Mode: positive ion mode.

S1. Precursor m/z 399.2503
199.0729 <10000>(C6H16O5P+) 57.0703 <7754>(C4H9+ (piece *CCCC)) 101.0961 <4734>(C6H13O+ (piece *CCOCCCC)) 83.0856 <3354>(C6H11+) 299.1610 <3223>(C12H28O6P+ (piece *OP(=O)(OCCOCCCC)OCCOCCCC))
55.0547 <2803>(C4H7+) 98.9841 <1978>(H4O4P+) 143.0105 <1847>(C2H8O5P+) 59.0495 <747>(C3H7O+) 124.9998 <318>
-> [M+H]+ of C18H39O7P: Tri(butoxyethyl)phosphate, CCCCOCCOP(=O)(OCCOCCCC)OCCOCCCC. Likely class: Organic phosphoric acids and derivatives. Estimated probability 0.97. Elutes at 6.4 min.
Ranked candidates for C18H39O7P [M+H]+: Tri(butoxyethyl)phosphate, CCCCOCCOP(=O)(OCCOCCCC)OCCOCCCC (0.97) | not listed (0.03)

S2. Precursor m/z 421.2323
421.2332 <10000>(C18H39NaO7P+ precursor) 146.9816 <3630>(C2H5NaO4P+) 321.1434 <3032>(C12H27NaO6P+) 221.0542 <812>(C6H15NaO5P+) 203.0435 <573>(C6H13NaO4P+)
110.0711 <360> 287.1309 <327> 83.9002 <320> 58.8956 <261> 63.0491 <243>
-> Likely formula C18H39O7P ([M+Na]+, ion C18H39NaO7P+). Likely class: Organic phosphoric acids and derivatives. Estimated probability 0.99. Elutes at 6.4 min.
Ranked candidates for C18H39O7P [M+Na]+: Tri(butoxyethyl)phosphate, CCCCOCCOP(=O)(OCCOCCCC)OCCOCCCC (0.17) | not listed (0.83)

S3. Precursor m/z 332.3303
332.3307 <10000>(C23H42N+ precursor) 91.0541 <4966>(C7H7+) 58.0656 <2335>(C3H8N+) 240.2685 <2101>(C16H34N+ (loss of C7H8)) 220.9059 <417>
149.0603 <359> 271.8990 <308> 80.9485 <305> 55.0114 <295>
-> Benzyl-dimethyl-tetradecylammonium, CCCCCCCCCCCCCC[N+](C)(C)Cc1ccccc1 or a close isomer (C23H42N, [M]+). Likely class: Benzene and substituted derivatives. Estimated probability 0.95. Elutes at 6.6 min.
Ranked candidates for C23H42N [M]+: Benzyl-dimethyl-tetradecylammonium, CCCCCCCCCCCCCC[N+](C)(C)Cc1ccccc1 (0.95) | not listed (0.05)

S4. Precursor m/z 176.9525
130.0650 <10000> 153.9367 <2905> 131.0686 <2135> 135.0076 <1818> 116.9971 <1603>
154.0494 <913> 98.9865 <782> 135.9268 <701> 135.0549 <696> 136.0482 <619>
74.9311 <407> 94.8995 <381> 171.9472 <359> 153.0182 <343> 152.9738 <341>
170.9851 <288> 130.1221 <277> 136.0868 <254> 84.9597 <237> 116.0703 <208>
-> Not annotated. Elutes at 6.7 min.

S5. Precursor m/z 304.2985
304.2988 <10000>(C21H38N+ precursor) 80.0496 <2118>(C5H6N+) 152.9739 <251> 57.0703 <231>(C4H9+) 170.9838 <223>
151.8760 <153> 129.0606 <144> 55.9393 <137>
-> Composition C21H38N+; not identified further. Likely class: Pyridines and derivatives. Estimated probability 0.99. Elutes at 6.8 min.

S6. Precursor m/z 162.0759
98.0236 <10000>(C4H4NO2+ (loss of C2H8O2)) 105.0334 <3350> 89.0183 <2322> 120.0654 <1798>(C4H10NO3+ (loss of C2H2O)) 74.0602 <1715>(C3H8NO+ (loss of C3H4O3))
107.0289 <1365> 61.0400 <1205> 102.0549 <878>(C4H8NO2+ (loss of C2H4O2)) 76.0396 <859>(C2H6NO2+ (loss of C4H6O2)) 132.9692 <779>
150.9800 <504> 135.0074 <458> 144.0657 <441>(C6H10NO3+ (loss of H2O)) 98.0598 <437>(C5H8NO+ (loss of CH2O2 + H2O)) 116.9970 <427>
98.9863 <425> 162.0758 <399>(C6H12NO4+ precursor) 56.0499 <399> 77.0130 <393> 116.0706 <366>
91.0541 <365> 126.0549 <347>
-> Likely formula C6H11NO4 ([M+H]+, ion C6H12NO4+). Estimated probability 0.97. Elutes at 6.9 min.
Ranked candidates for C6H11NO4 [M+H]+: N-acetyl-threonine, CC(=O)NC(C(=O)O)C(C)O (0.06) | 3-hydroxybutyroyl glycine, CC(O)CC(=O)NCC(=O)O (0.04) | not listed (0.90)

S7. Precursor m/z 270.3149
270.3150 <10000>(C18H40N+ precursor) 57.0703 <2878>(C4H9+) 71.0858 <2496>(C5H11+) 85.1012 <1572>(C6H13+) 211.1073 <742>
130.0500 <246> 71.9429 <185> 200.8431 <169> 80.9479 <157> 180.0662 <148>
-> Composition C18H40N+; not identified further. Likely class: Organonitrogen compounds. Estimated probability 1.00. Elutes at 6.9 min.

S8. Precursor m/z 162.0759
98.0236 <10000>(C4H4NO2+ (loss of C2H8O2)) 105.0334 <5020> 89.0183 <2942> 74.0602 <2418>(C3H8NO+ (loss of C3H4O3)) 120.0654 <2277>(C4H10NO3+ (loss of C2H2O))
107.0289 <1400> 61.0400 <1343> 76.0394 <1241>(C2H6NO2+ (loss of C4H6O2)) 102.0549 <1241>(C4H8NO2+ (loss of C2H4O2)) 132.9693 <851>
144.0661 <793>(C6H10NO3+ (loss of H2O)) 77.0129 <704> 132.9904 <681> 135.0075 <573> 162.0761 <533>(C6H12NO4+ precursor)
56.0500 <532>(C3H6N+) 150.9796 <529> 126.0550 <511>(C6H8NO2+ (loss of 2 H2O)) 116.9969 <500> 98.0598 <459>(C5H8NO+ (loss of CH2O2 + H2O))
91.0541 <443> 87.0442 <429>(C4H7O2+ (loss of C2H5NO2))
-> Likely formula C6H11NO4 ([M+H]+, ion C6H12NO4+). Estimated probability 0.97. Elutes at 7.4 min.
Ranked candidates for C6H11NO4 [M+H]+: N-acetyl-threonine, CC(=O)NC(C(=O)O)C(C)O (0.06) | 3-hydroxybutyroyl glycine, CC(O)CC(=O)NCC(=O)O (0.04) | not listed (0.90)

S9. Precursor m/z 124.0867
124.0868 <10000>(C6H10N3+ precursor) 83.0604 <602>(C4H7N2+ (loss of C2H3N)) 107.0602 <368>(C6H7N2+ (loss of NH3)) 97.0759 <323>(C5H9N2+ (loss of HCN)) 79.0180 <202>
96.0443 <192> 84.0443 <178> 96.0681 <177> 81.0144 <164> 90.0193 <115>
88.0231 <109> 56.9651 <107> 82.0652 <100>(C5H8N+ (loss of CH2N2)) 80.0494 <81>(C5H6N+ (loss of CH4N2)) 84.0555 <76>(C3H6N3+ (loss of C3H4))
61.0399 <75> 69.0337 <61> 60.9580 <59>
-> Composition C6H10N3+; not identified further. Likely class: Diazines. Estimated probability 1.00. Elutes at 7.5 min.

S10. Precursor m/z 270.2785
270.2786 <10000>(C17H36NO+ precursor) 158.1543 <3738>(C9H20NO+) 71.0858 <2566>(C5H11+) 80.9477 <914> 57.0702 <866>(C4H9+)
130.0502 <799> 81.0699 <616>(C6H9+) 161.8157 <611> 93.9560 <534>
-> Likely formula C17H35NO ([M+H]+, ion C17H36NO+). Estimated probability 0.93. Elutes at 7.7 min.
Ranked candidates for C17H35NO [M+H]+: N,N-bis(2-ethylhexyl)formamide, CCCCC(CC)CN(C=O)CC(CC)CCCC (0.28) | N,N-dioctylformamide, CCCCCCCCN(C=O)CCCCCCCC (0.06) | N-octylnonanamide, CCCCCCCCNC(=O)CCCCCCCC (0.04) | not listed (0.62)

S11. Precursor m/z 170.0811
130.0498 <10000>(C5H8NO3+ (loss of C3H4)) 84.0444 <8916>(C4H6NO+ (loss of C4H6O2)) 89.0709 <8555> 100.0756 <7305>(C5H10NO+ (loss of C3H2O2)) 72.0446 <5269>(C3H6NO+ (loss of C5H6O2))
95.0127 <3181>(C5H3O2+ (loss of C3H9NO)) 125.0709 <2351> 124.0868 <2186> 83.0856 <1941>(C6H11+ (loss of C2HNO3)) 126.0912 <1525>(C7H12NO+ (loss of CO2))
97.0648 <1270>(C6H9O+ (loss of C2H3NO2)) 124.0388 <1113>(C6H6NO2+ (loss of C2H6O)) 109.0757 <1072> 96.0680 <1065> 98.0236 <1044>(C4H4NO2+ (loss of C4H8O))
111.0439 <1025>(C6H7O2+ (loss of C2H5NO)) 154.0855 <1007> 170.0808 <963>(C8H12NO3+ precursor) 148.9434 <635> 108.0416 <565>
84.0808 <549>(C5H10N+ (loss of C3H2O3)) 152.0702 <544>(C8H10NO2+ (loss of H2O))
-> Composition C8H12NO3+; not identified further. Estimated probability 1.00. Elutes at 7.8 min.

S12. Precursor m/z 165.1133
124.0869 <10000>(C6H10N3+ (loss of C2H3N)) 120.0808 <7808> 165.1137 <7192>(C8H13N4+ precursor) 83.0605 <6597>(C4H7N2+ (loss of C4H6N2)) 148.0868 <4951>(C8H10N3+ (loss of NH3))
125.0821 <3230>(C5H9N4+ (loss of C3H4)) 107.0603 <1642>(C6H7N2+ (loss of C2H6N2)) 59.0608 <1610>(C2H7N2+) 142.9668 <1434> 125.0712 <1219>
115.9640 <895> 123.0916 <864>(C7H11N2+ (loss of CH2N2)) 147.0916 <609> 100.0754 <598> 116.9719 <368>
149.0713 <357> 147.0444 <318> 69.0337 <309> 149.0819 <282> 123.0553 <272>
147.0563 <270> 109.0757 <267>
-> Composition C8H13N4+; not identified further. Estimated probability 0.94. Elutes at 8.3 min.

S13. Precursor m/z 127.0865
127.0866 <10000>(C6H11N2O+ precursor) 85.0760 <5664>(C4H9N2+ (loss of C2H2O)) 59.0608 <5625>(C2H7N2+ (loss of C4H4O)) 108.0442 <4348> 85.0397 <3782>(C3H5N2O+ (loss of C3H6))
86.0600 <3481>(C4H8NO+ (loss of C2H3N)) 82.0652 <2637>(C5H8N+ (loss of CH3NO)) 84.0808 <2264>(C5H10N+ (loss of HNCO)) 69.0337 <2085>(C4H5O+ (loss of C2H6N2)) 110.0600 <1819>(C6H8NO+ (loss of NH3))
58.0656 <1396>(C3H8N+ (loss of C3H3NO)) 81.0335 <1259>(C5H5O+ (loss of CH6N2)) 109.0760 <1245>(C6H9N2+ (loss of H2O)) 81.0448 <1229>(C4H5N2+ (loss of C2H6O)) 84.0443 <1145>(C4H6NO+ (loss of C2H5N))
68.0498 <1099>(C4H6N+ (loss of C2H5NO)) 80.0495 <1086>(C5H6N+ (loss of CH5NO)) 109.0399 <897> 100.0757 <839>(C5H10NO+ (loss of HCN)) 86.0965 <744>
99.0439 <699> 99.0917 <685>(C5H11N2+ (loss of CO))
-> Composition C6H11N2O+; not identified further. Estimated probability 0.99. Elutes at 8.7 min.

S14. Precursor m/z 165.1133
124.0869 <10000>(C6H10N3+ (loss of C2H3N)) 165.1133 <7339>(C8H13N4+ precursor) 83.0604 <6772>(C4H7N2+ (loss of C4H6N2)) 148.0867 <5029>(C8H10N3+ (loss of NH3)) 120.0807 <3660>
125.0819 <2715>(C5H9N4+ (loss of C3H4)) 107.0603 <1578>(C6H7N2+ (loss of C2H6N2)) 59.0608 <1225>(C2H7N2+) 123.0916 <1139>(C7H11N2+ (loss of CH2N2)) 125.0708 <747>
147.0920 <638> 149.0824 <528>(C7H9N4+ (loss of CH4)) 100.0755 <487> 142.9665 <465> 149.0707 <435>
84.0443 <347> 109.0759 <208>
-> Composition C8H13N4+; not identified further. Estimated probability 1.00. Elutes at 8.8 min.

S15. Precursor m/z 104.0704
58.0655 <10000>(C3H8N+ (loss of CH2O2)) 95.0490 <3855> 61.0400 <3391> 104.0705 <2148>(C4H10NO2+ precursor) 62.0434 <1589>
62.0370 <1079> 63.0442 <687> 53.0390 <318> 86.0601 <299> 62.9294 <227>
57.0340 <218>
-> Likely formula C4H9NO2 ([M+H]+, ion C4H10NO2+). Likely class: Carboxylic acids and derivatives. Estimated probability 0.99. Elutes at 8.9 min.
Ranked candidates for C4H9NO2 [M+H]+: 2-aminobutyric acid, CCC(N)C(=O)O (0.43) | Dimethylglycine, CN(C)CC(=O)O (0.08) | not listed (0.49)

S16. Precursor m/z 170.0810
95.0126 <10000>(C5H3O2+ (loss of C3H9NO)) 100.0756 <9526>(C5H10NO+ (loss of C3H2O2)) 89.0710 <6724> 84.0443 <6455>(C4H6NO+ (loss of C4H6O2)) 130.0497 <5454>(C5H8NO3+ (loss of C3H4))
124.0867 <5161> 72.0445 <3918>(C3H6NO+ (loss of C5H6O2)) 109.0758 <3552> 170.0806 <3391>(C8H12NO3+ precursor) 124.0391 <3350>(C6H6NO2+ (loss of C2H6O))
152.0702 <2712>(C8H10NO2+ (loss of H2O)) 59.0607 <2576> 96.0681 <2130> 110.0603 <1735>(C6H8NO+ (loss of C2H4O2)) 124.0756 <1200>(C7H10NO+ (loss of CH2O2))
125.0707 <1200> 128.0815 <1187> 70.0651 <1038>(C4H8N+) 153.0656 <1008> 128.0708 <850>(C6H10NO2+ (loss of C2H2O))
111.0553 <842> 129.0656 <811>
-> Composition C8H12NO3+; not identified further. Estimated probability 1.00. Elutes at 8.9 min.

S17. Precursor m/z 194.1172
194.1167 <10000>(C11H16NO2+ precursor) 135.0440 <6064>(C8H7O2+ (loss of C3H9N)) 153.0659 <3667> 170.9443 <2502> 58.0655 <1979>(C3H8N+)
152.0814 <718> 152.9329 <717> 135.0911 <550> 152.1177 <520> 89.0593 <504>
149.0599 <431>(C9H9O2+ (loss of C2H7N)) 136.0477 <282> 124.0868 <275> 120.0438 <266>(C7H6NO+ (loss of C4H10O)) 151.0969 <262>
176.0818 <248> 91.9639 <245> 136.0866 <236> 151.0856 <220> 109.0760 <216>
136.0385 <207> 152.0923 <200>
-> Composition C11H16NO2+; not identified further. Estimated probability 0.96. Elutes at 9.0 min.

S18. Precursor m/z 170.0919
89.0708 <10000>(C3H9N2O+ (loss of C4H3NO)) 100.0757 <9370>(C5H10NO+ (loss of C2H2N2O)) 170.0931 <8301>(C7H12N3O2+ precursor) 72.0447 <7754>(C3H6NO+ (loss of C4H6N2O)) 124.0869 <6982>(C6H10N3+ (loss of CH2O2))
95.0128 <5942>(C5H3O2+ (loss of C2H9N3)) 109.0759 <5703>(C6H9N2+ (loss of CH3NO2)) 84.0445 <5557>(C4H6NO+ (loss of C3H6N2O)) 152.0703 <5483> 59.0609 <4783>(C2H7N2+)
125.0710 <3420>(C6H9N2O+ (loss of CH3NO)) 124.0758 <3213> 130.0500 <3118> 124.0391 <1726>(C6H6NO2+ (loss of CH6N2)) 128.0814 <1691>(C5H10N3O+ (loss of C2H2O))
96.0681 <1674> 111.0915 <1646>(C6H11N2+ (loss of CHNO2)) 110.0603 <1613>(C6H8NO+ (loss of CH4N2O)) 70.0654 <1478>(C4H8N+) 111.0553 <1445>(C5H7N2O+ (loss of C2H5NO))
126.1025 <1255>(C6H12N3+ (loss of CO2)) 112.0389 <1165>(C5H6NO2+ (loss of C2H6N2))
-> Likely formula C7H11N3O2 ([M+H]+, ion C7H12N3O2+). Estimated probability 0.93. Elutes at 9.1 min.

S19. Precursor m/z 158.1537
158.1538 <10000>(C9H20NO+ precursor) 112.1120 <6499>(C7H14N+ (loss of C2H6O)) 86.0965 <5132>(C5H12N+ (loss of C4H8O)) 114.0661 <4133> 83.0491 <3540>(C5H7O+ (loss of C4H13N))
102.0913 <2876>(C5H12NO+ (loss of C4H8)) 98.0599 <2729> 70.0654 <2416>(C4H8N+ (loss of C5H12O)) 112.0758 <2251> 56.0499 <2245>(C3H6N+)
102.0548 <1758> 90.9766 <1688> 59.0608 <1512> 116.0704 <1434> 99.0550 <1207>
100.0754 <634>(C5H10NO+ (loss of C4H10)) 117.9594 <632> 55.0547 <618>(C4H7+) 57.0703 <561>(C4H9+) 135.9816 <545>
69.0702 <539>(C5H9+ (loss of C4H11NO)) 114.0912 <533>(C6H12NO+ (loss of C3H8))
-> Likely formula C9H19NO ([M+H]+, ion C9H20NO+). Estimated probability 0.91. Elutes at 9.2 min.

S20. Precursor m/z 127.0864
127.0865 <10000>(C6H11N2O+ precursor) 59.0607 <6895>(C2H7N2+ (loss of C4H4O)) 85.0760 <6523>(C4H9N2+ (loss of C2H2O)) 85.0396 <2969>(C3H5N2O+ (loss of C3H6)) 69.0337 <2556>(C4H5O+ (loss of C2H6N2))
86.0601 <2159>(C4H8NO+ (loss of C2H3N)) 108.0442 <2141> 58.0655 <1750>(C3H8N+ (loss of C3H3NO)) 82.0652 <1384>(C5H8N+ (loss of CH3NO)) 84.0808 <1276>(C5H10N+ (loss of HNCO))
109.0759 <1248>(C6H9N2+ (loss of H2O)) 99.0916 <1185>(C5H11N2+ (loss of CO)) 68.0496 <1060>(C4H6N+ (loss of C2H5NO)) 110.0598 <817>(C6H8NO+ (loss of NH3)) 81.0448 <730>(C4H5N2+ (loss of C2H6O))
84.0556 <570> 84.0444 <567>(C4H6NO+ (loss of C2H5N)) 86.0963 <560> 80.0495 <531>(C5H6N+ (loss of CH5NO)) 57.0452 <467>(C2H5N2+ (loss of C4H6O))
60.0446 <283>(C2H6NO+ (loss of C4H5N)) 70.0652 <270>
-> Composition C6H11N2O+; not identified further. Estimated probability 1.00. Elutes at 9.3 min.

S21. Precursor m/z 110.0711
110.0712 <10000>(C5H8N3+ precursor) 69.0449 <776>(C3H5N2+ (loss of C2H3N)) 93.0446 <371>(C5H5N2+ (loss of NH3)) 88.0042 <351> 97.0094 <343>
83.0603 <305>(C4H7N2+ (loss of HCN)) 70.0653 <289>(C4H8N+ (loss of CN2)) 87.0040 <250> 68.0497 <133>(C4H6N+ (loss of CH2N2)) 83.0493 <96>
82.0652 <84> 55.0546 <70>(C4H7+ (loss of CHN3)) 70.0289 <62>
-> Composition C5H8N3+; not identified further. Estimated probability 1.00. Elutes at 9.5 min.

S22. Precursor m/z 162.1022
162.1020 <10000>(C9H12N3+ precursor) 91.0542 <2391>(C7H7+ (loss of C2H5N3)) 119.0857 <1032> 122.0707 <909>(C6H8N3+ (loss of C3H4)) 121.0758 <566>(C7H9N2+ (loss of C2H3N))
105.0333 <292> 122.0836 <241>(C7H10N2+•) 103.0386 <221> 60.0810 <198> 123.0790 <194>
54.0342 <180>(C3H4N+) 74.0601 <180> 140.0814 <171> 94.0650 <161>(C6H8N+ (loss of C3H4N2)) 85.0284 <149>
64.8980 <120> 92.1032 <115>
-> Composition C9H12N3+; not identified further. Estimated probability 0.98. Elutes at 9.5 min.

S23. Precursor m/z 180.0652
105.0334 <10000>(C7H5O+ (loss of C2H5NO2)) 116.9718 <2734> 139.9878 <1324> 137.0820 <544> 95.0489 <439>(C6H7O+ (loss of C3H3NO2))
138.1025 <292> 115.9077 <212>
-> Composition C9H10NO3+; not identified further. Likely class: Benzene and substituted derivatives. Estimated probability 1.00. Elutes at 9.8 min.

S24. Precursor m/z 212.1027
212.1029 <10000>(C9H14N3O3+ precursor) 194.0924 <2620>(C9H12N3O2+ (loss of H2O)) 166.0981 <303>(C8H12N3O+ (loss of CH2O2)) 164.0813 <230>(C8H10N3O+ (loss of CH4O2)) 114.0663 <203>(C4H8N3O+ (loss of C5H6O2))
86.0603 <177>(C4H8NO+) 70.0654 <161>(C4H8N+) 81.9921 <114>(C3NO2+)
-> Likely formula C9H13N3O3 ([M+H]+, ion C9H14N3O3+). Estimated probability 0.92. Elutes at 10.0 min.

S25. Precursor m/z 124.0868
124.0869 <10000>(C6H10N3+ precursor) 81.0448 <1539>(C4H5N2+ (loss of C2H5N)) 83.0604 <1128>(C4H7N2+ (loss of C2H3N)) 82.0526 <270> 54.0343 <251>(C3H4N+ (loss of C3H6N2))
107.0604 <149>(C6H7N2+ (loss of NH3)) 56.0499 <103>(C3H6N+ (loss of C3H4N2)) 97.0760 <89>(C5H9N2+ (loss of HCN)) 68.0497 <86>(C4H6N+ (loss of C2H4N2)) 96.0682 <68>
-> Composition C6H10N3+; not identified further. Estimated probability 1.00. Elutes at 10.0 min.

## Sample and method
Sample origin: Homo sapiens
MS platform: Q Exactive
Method: C18 RP-UHPLC, positive mode, Q Exactive
Clinical group: no diabetes, overweight
Material: urine
Study: IIN - Seed Urine Data
